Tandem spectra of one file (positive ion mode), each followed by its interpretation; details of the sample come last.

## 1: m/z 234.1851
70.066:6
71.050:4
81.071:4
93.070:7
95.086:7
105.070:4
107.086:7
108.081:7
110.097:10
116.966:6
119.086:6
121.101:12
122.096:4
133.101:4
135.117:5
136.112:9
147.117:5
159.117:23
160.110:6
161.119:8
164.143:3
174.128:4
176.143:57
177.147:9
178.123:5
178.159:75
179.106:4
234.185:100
Composition C15H24NO+; not identified further. It comes off at 2.6 min.
Peak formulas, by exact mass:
70.066: C4H8N+
71.050: C4H7O+
81.071: C6H9+
93.070: C7H9+
95.086: C7H11+
105.070: C8H9+
107.086: C8H11+
108.081: C7H10N+
110.097: C7H12N+
119.086: C9H11+
122.096: C8H12N+
136.112: C9H14N+
164.143: C11H18N+
174.128: C12H16N+
176.143: C12H18N+
178.123: C11H16NO+
178.159: C12H20N+
234.185: precursor

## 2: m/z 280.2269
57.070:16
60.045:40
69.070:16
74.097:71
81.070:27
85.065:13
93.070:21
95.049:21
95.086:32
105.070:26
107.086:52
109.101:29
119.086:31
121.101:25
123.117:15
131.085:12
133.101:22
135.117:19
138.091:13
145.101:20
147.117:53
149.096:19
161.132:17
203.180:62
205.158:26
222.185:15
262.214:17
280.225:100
Unknown. It comes off at 2.7 min.

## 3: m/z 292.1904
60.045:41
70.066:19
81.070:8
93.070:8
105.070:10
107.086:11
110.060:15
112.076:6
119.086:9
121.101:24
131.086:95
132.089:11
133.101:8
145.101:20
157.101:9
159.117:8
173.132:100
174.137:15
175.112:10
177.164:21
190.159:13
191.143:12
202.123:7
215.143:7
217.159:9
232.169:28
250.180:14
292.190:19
Composition C17H26NO3+; not identified further. It comes off at 2.7 min.
Peak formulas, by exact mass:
60.045: C2H6NO+
70.066: C4H8N+
81.070: C6H9+
93.070: C7H9+
105.070: C8H9+
107.086: C8H11+
110.060: C6H8NO+
112.076: C6H10NO+
119.086: C9H11+
175.112: C12H15O+
177.164: C13H21+
190.159: C13H20N+
191.143: C13H19O+
202.123: C13H16NO+
215.143: C15H19O+
217.159: C15H21O+
232.169: C15H22NO+
250.180: C15H24NO2+
292.190: precursor

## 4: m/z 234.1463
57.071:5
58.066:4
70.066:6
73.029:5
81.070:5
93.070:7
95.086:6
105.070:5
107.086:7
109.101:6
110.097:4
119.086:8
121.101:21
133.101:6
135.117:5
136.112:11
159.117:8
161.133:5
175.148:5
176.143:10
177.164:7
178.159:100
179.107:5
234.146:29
Composition C12H21NNaO2+; not identified further. This ion alone may not settle the call. It comes off at 2.8 min.
Peak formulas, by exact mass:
57.071: C4H9+
58.066: C3H8N+
70.066: C4H8N+
73.029: C3H5O2+
81.070: C6H9+
93.070: C7H9+
95.086: C7H11+
105.070: C8H9+
107.086: C8H11+
109.101: C8H13+
110.097: C7H12N+
119.086: C9H11+
136.112: C9H14N+
176.143: C12H18N+
179.107: C11H15O2+
234.146: precursor

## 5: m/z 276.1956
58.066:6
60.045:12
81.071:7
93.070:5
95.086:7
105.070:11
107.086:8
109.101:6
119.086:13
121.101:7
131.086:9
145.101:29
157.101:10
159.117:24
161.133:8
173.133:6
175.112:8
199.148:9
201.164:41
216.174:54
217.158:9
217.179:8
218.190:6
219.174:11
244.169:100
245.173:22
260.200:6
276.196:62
Composition C17H26NO2+; not identified further. It comes off at 2.8 min.
Peak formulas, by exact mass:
58.066: C3H8N+
60.045: C2H6NO+
81.071: C6H9+
93.070: C7H9+
95.086: C7H11+
105.070: C8H9+
107.086: C8H11+
109.101: C8H13+
119.086: C9H11+
175.112: C12H15O+
199.148: C15H19+
201.164: C15H21+
216.174: C15H22N+
218.190: C15H24N+
219.174: C15H23O+
244.169: C16H22NO+
276.196: precursor

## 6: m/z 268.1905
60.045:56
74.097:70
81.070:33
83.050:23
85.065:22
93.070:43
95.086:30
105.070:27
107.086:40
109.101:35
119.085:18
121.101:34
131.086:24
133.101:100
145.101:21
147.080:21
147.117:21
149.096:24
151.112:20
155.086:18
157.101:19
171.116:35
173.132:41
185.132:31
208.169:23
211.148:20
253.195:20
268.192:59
Composition C15H26NO3+; not identified further. It comes off at 2.8 min.
Peak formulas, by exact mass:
81.070: C6H9+
83.050: C5H7O+
85.065: C5H9O+
93.070: C7H9+
95.086: C7H11+
105.070: C8H9+
107.086: C8H11+
109.101: C8H13+
119.085: C9H11+
147.080: C10H11O+
149.096: C10H13O+
151.112: C10H15O+
155.086: C12H11+
208.169: C13H22NO+
268.192: precursor

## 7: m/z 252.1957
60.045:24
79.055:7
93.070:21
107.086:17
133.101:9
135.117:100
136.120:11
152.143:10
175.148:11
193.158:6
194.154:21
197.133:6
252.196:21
Composition C15H26NO2+; not identified further. It comes off at 2.8 min.
Peak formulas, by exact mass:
60.045: C2H6NO+
79.055: C6H7+
93.070: C7H9+
107.086: C8H11+
152.143: C10H18N+
175.148: C13H19+
193.158: C13H21O+
194.154: C12H20NO+
252.196: precursor

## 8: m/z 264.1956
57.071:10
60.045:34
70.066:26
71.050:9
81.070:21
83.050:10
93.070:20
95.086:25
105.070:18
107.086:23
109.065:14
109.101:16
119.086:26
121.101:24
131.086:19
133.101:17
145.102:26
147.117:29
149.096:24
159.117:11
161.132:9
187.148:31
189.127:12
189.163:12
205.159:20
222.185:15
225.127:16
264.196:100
Composition C16H26NO2+; not identified further. It comes off at 2.8 min.
Peak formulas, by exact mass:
57.071: C4H9+
71.050: C4H7O+
81.070: C6H9+
83.050: C5H7O+
93.070: C7H9+
95.086: C7H11+
105.070: C8H9+
107.086: C8H11+
109.065: C7H9O+
109.101: C8H13+
119.086: C9H11+
149.096: C10H13O+
187.148: C14H19+
189.127: C13H17O+
189.163: C14H21+
205.159: C14H21O+
222.185: C14H24NO+
264.196: precursor

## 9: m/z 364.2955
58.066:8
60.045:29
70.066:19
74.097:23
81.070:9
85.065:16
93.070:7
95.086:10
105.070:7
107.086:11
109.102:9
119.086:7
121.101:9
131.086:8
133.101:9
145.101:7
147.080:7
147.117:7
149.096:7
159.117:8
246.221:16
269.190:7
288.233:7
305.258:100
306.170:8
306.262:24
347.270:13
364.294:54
Unknown. It comes off at 2.8 min.

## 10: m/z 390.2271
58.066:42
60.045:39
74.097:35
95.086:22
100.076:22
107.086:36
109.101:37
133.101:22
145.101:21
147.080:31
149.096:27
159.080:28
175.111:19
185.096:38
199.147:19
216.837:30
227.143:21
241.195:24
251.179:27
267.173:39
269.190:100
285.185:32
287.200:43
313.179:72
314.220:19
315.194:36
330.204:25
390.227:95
Composition C22H32NO5+; not identified further. It comes off at 2.9 min.
Peak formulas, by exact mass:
95.086: C7H11+
107.086: C8H11+
109.101: C8H13+
147.080: C10H11O+
149.096: C10H13O+
159.080: C11H11O+
175.111: C12H15O+
185.096: C13H13O+
199.147: C15H19+
227.143: C16H19O+
241.195: C18H25+
251.179: C19H23+
269.190: C19H25O+
285.185: C19H25O2+
287.200: C19H27O2+
313.179: C20H25O3+
390.227: precursor

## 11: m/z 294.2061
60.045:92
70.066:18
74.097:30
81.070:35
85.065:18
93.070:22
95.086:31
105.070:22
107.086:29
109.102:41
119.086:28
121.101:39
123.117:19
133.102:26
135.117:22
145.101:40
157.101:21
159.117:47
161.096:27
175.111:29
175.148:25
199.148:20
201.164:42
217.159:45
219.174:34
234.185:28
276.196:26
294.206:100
Composition C17H28NO3+; not identified further. It comes off at 2.9 min.
Peak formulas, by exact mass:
60.045: C2H6NO+
70.066: C4H8N+
74.097: C4H12N+
81.070: C6H9+
85.065: C5H9O+
93.070: C7H9+
95.086: C7H11+
105.070: C8H9+
107.086: C8H11+
109.102: C8H13+
119.086: C9H11+
161.096: C11H13O+
175.111: C12H15O+
175.148: C13H19+
199.148: C15H19+
201.164: C15H21+
217.159: C15H21O+
219.174: C15H23O+
234.185: C15H24NO+
276.196: C17H26NO2+
294.206: precursor

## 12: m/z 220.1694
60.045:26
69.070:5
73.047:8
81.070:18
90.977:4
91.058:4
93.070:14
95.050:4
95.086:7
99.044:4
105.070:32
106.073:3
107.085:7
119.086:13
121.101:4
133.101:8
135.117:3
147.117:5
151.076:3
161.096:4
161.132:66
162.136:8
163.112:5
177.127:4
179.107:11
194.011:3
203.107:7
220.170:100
Composition C14H22NO+; not identified further. It comes off at 2.9 min.
Peak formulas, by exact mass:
60.045: C2H6NO+
69.070: C5H9+
81.070: C6H9+
93.070: C7H9+
95.050: C6H7O+
95.086: C7H11+
105.070: C8H9+
107.085: C8H11+
119.086: C9H11+
161.096: C11H13O+
163.112: C11H15O+
177.127: C12H17O+
220.170: precursor

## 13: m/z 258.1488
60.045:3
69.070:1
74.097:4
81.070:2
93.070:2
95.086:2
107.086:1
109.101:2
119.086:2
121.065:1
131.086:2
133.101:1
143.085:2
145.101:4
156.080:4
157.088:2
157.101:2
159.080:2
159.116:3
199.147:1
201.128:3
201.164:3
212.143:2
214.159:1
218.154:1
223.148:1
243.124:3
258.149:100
Composition C16H20NO2+; not identified further. It comes off at 2.9 min.
Peak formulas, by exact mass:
60.045: C2H6NO+
69.070: C5H9+
74.097: C4H12N+
81.070: C6H9+
93.070: C7H9+
95.086: C7H11+
107.086: C8H11+
109.101: C8H13+
119.086: C9H11+
121.065: C8H9O+
143.085: C11H11+
156.080: C11H10N+
159.080: C11H11O+
199.147: C15H19+
201.128: C14H17O+
212.143: C15H18N+
214.159: C15H20N+
258.149: precursor

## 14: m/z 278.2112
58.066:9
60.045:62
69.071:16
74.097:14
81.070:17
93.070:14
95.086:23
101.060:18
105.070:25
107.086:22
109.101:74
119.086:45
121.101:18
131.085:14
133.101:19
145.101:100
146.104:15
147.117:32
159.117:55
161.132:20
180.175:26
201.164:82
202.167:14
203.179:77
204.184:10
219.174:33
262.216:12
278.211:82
Tentative composition C17H28NO2+. It comes off at 3.0 min.
Peak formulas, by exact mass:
58.066: C3H8N+
60.045: C2H6NO+
69.071: C5H9+
74.097: C4H12N+
81.070: C6H9+
93.070: C7H9+
95.086: C7H11+
101.060: C5H9O2+
105.070: C8H9+
107.086: C8H11+
109.101: C8H13+
119.086: C9H11+
180.175: C12H22N+
201.164: C15H21+
203.179: C15H23+
219.174: C15H23O+
278.211: precursor

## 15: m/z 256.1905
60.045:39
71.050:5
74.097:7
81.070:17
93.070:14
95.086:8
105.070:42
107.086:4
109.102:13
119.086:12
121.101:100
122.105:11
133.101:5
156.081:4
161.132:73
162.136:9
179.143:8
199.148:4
Composition C14H26NO3+; not identified further. It comes off at 3.0 min.
Peak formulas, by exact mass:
71.050: C4H7O+
81.070: C6H9+
93.070: C7H9+
95.086: C7H11+
105.070: C8H9+
107.086: C8H11+
109.102: C8H13+
119.086: C9H11+
179.143: C12H19O+

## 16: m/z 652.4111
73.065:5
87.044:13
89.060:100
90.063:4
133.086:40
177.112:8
Level 3: C28H58O15 | [M+NH4]+ | HO-PEG14-OH or isomer | OCCOCCOCCOCCOCCOCCOCCOCCOCCOCCOCCOCCOCCOCCO. It comes off at 3.0 min.
Peak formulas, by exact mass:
73.065: C4H9O+
87.044: C4H7O2+
89.060: C4H9O2+
177.112: C8H17O4+

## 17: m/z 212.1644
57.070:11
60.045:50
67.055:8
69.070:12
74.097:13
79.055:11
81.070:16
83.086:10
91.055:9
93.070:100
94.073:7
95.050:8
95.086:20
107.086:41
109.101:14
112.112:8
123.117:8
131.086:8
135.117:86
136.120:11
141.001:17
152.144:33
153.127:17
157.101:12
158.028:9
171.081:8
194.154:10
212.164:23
Composition C12H22NO2+; not identified further. It comes off at 3.0 min.
Peak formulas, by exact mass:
57.070: C4H9+
60.045: C2H6NO+
67.055: C5H7+
69.070: C5H9+
74.097: C4H12N+
79.055: C6H7+
81.070: C6H9+
83.086: C6H11+
91.055: C7H7+
93.070: C7H9+
95.050: C6H7O+
95.086: C7H11+
107.086: C8H11+
109.101: C8H13+
112.112: C7H14N+
152.144: C10H18N+
153.127: C10H17O+
194.154: C12H20NO+
212.164: precursor

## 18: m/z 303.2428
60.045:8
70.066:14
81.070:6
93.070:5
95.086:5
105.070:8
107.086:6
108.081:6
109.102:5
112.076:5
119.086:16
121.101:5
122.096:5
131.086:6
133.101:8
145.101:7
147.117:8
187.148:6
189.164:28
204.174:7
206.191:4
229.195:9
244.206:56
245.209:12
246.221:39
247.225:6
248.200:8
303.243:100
Composition C19H31N2O+; not identified further. This ion alone may not settle the call. It comes off at 3.1 min.
Peak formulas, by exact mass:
60.045: C2H6NO+
70.066: C4H8N+
81.070: C6H9+
93.070: C7H9+
95.086: C7H11+
105.070: C8H9+
107.086: C8H11+
108.081: C7H10N+
109.102: C8H13+
112.076: C6H10NO+
119.086: C9H11+
122.096: C8H12N+
187.148: C14H19+
189.164: C14H21+
204.174: C14H22N+
206.191: C14H24N+
229.195: C17H25+
244.206: C17H26N+
246.221: C17H28N+
248.200: C16H26NO+
303.243: precursor

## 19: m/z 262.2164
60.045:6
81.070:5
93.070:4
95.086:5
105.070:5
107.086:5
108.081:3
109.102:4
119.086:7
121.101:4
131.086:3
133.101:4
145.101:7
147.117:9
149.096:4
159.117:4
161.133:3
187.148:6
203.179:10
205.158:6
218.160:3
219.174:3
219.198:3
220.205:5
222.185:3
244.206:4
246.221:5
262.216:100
Composition C17H28NO+; not identified further. It comes off at 3.1 min.
Peak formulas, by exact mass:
60.045: C2H6NO+
81.070: C6H9+
93.070: C7H9+
95.086: C7H11+
105.070: C8H9+
107.086: C8H11+
108.081: C7H10N+
109.102: C8H13+
119.086: C9H11+
149.096: C10H13O+
187.148: C14H19+
203.179: C15H23+
205.158: C14H21O+
219.174: C15H23O+
219.198: C15H25N+•
222.185: C14H24NO+
244.206: C17H26N+
262.216: precursor

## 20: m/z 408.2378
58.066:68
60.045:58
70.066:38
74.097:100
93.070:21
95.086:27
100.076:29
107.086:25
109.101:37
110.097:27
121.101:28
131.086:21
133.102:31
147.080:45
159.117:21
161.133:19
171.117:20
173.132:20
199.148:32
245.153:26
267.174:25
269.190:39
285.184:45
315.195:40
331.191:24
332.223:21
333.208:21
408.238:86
Composition C22H34NO6+; not identified further. It comes off at 3.1 min.
Peak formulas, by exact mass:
58.066: C3H8N+
60.045: C2H6NO+
70.066: C4H8N+
74.097: C4H12N+
93.070: C7H9+
95.086: C7H11+
100.076: C5H10NO+
107.086: C8H11+
109.101: C8H13+
110.097: C7H12N+
147.080: C10H11O+
199.148: C15H19+
245.153: C16H21O2+
267.174: C19H23O+
269.190: C19H25O+
315.195: C20H27O3+
331.191: C20H27O4+
332.223: C20H30NO3+
408.238: precursor

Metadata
Source given for the study: environmental samples
Mass spectrometer: Q Exactive HF
Preparation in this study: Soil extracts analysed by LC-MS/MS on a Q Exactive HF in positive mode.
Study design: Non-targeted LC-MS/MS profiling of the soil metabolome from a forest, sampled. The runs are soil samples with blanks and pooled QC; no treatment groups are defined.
Setting: forest
Material: forest soil
Method: positive mode LC-MS/MS, Q Exactive HF
Study: Tuebingen Forest Soil Meta-Metabolome
